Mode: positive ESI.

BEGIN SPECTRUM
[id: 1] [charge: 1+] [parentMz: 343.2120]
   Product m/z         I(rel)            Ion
       55.0548           1079        C4H7+
       67.0546           3577        C5H7+
       69.0339           1110       C4H5O+
       71.0859           4587       C5H11+
       79.0546           1249        C6H7+
       81.0701           2634        C6H9+
       83.0857           1332       C6H11+
       93.0699           2957        C7H9+
       95.0856           8887       C7H11+
       97.1013           3562       C7H13+
       99.0441           1135      C5H7O2+
       99.0806           5747      C6H11O+
      107.0856           2190       C8H11+
      109.1013          10000       C8H13+
      119.0856           1836       C9H11+
      121.1014           2394       C9H13+
      125.0962           5425      C8H13O+
      135.1169           2061      C10H15+
      137.0962           5581      C9H13O+
      141.0912           1181     C8H13O2+
      145.1014           1145      C11H13+
      155.1068           6226     C9H15O2+
      163.1121           2468     C11H15O+
      171.1021           1415     C9H15O3+
      189.1123           8218     C9H17O4+
      227.1276           2512    C12H19O4+
      325.2005           1464 C18H29O5+ loss of H2O
      343.2125           1031    precursor
END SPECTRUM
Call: The ion is C18H31O6+. Eluted at 4.9 min.

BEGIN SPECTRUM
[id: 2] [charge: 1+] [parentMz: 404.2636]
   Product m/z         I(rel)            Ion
       55.0548            839        C4H7+
       67.0546            708        C5H7+
       69.0702            324
       79.0545            561        C6H7+
       81.0700            610        C6H9+
       83.0857            809       C6H11+
       93.0700            432        C7H9+
       95.0854            410       C7H11+
       97.1012           3215       C7H13+
      107.0855           1070       C8H11+
      109.1013            388
      123.0801            436      C8H11O+
      125.0962           5659      C8H13O+
      135.0805            648      C9H11O+
      143.1069            902     C8H15O2+
      151.0752            260
      153.0912           1210     C9H13O2+
      171.1016           1516     C9H15O3+
      189.1122           6943     C9H17O4+
      201.1481            469    C11H21O3+
      227.1279           2056    C12H19O4+
      245.1376            349
      277.1794            275
      295.1903            277
      313.2002            277
      369.2275          10000 C20H33O6+ loss of H2O + NH3
      370.2310            930
      387.2383           3101 C20H35O7+ loss of NH3
END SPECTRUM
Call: C20H38NO7+; most likely C20H34O7 as [M+NH4]+. No structure assigned. Eluted at 4.9 min.

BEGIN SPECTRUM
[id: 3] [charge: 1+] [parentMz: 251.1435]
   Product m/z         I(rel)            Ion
       57.0704            738        C4H9+
       59.0497            823       C3H7O+
       79.0545           1804        C6H7+
       81.0701           3997        C6H9+
       82.0734            398
       87.0190            521
       91.0543           2637        C7H7+
       93.0700            788        C7H9+
       95.0858            557       C7H11+
      105.0336           5015       C7H5O+
      105.0699            751        C8H9+
      107.0491            776       C7H7O+
      107.0857            512       C8H11+
      109.1014            395
      117.0700           1790        C9H9+
      121.1015            456       C9H13+
      129.0700          10000       C10H9+
      130.0246            449
      131.0857           4177      C10H11+
      135.0805            596      C9H11O+
      145.1012            865      C11H13+
      155.0853            579 C12H11+ loss of C6H8O
      170.0557            592
      181.0864            443
      195.1017            910
      205.1016            686 C16H13+ loss of C2H6O
      233.1346            530
      251.1430           1475    precursor
END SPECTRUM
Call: The ion is C18H19O+. Eluted at 4.9 min.

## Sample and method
Source: Homo sapiens
Mass spectrometer: Q Exactive
Method: C18 positive ESI, Q Exactive
Clinical group: healthy
Material: arm skin
Extract: ethanol-water (9:1)
Project: Amerindians UrbanizationGradient
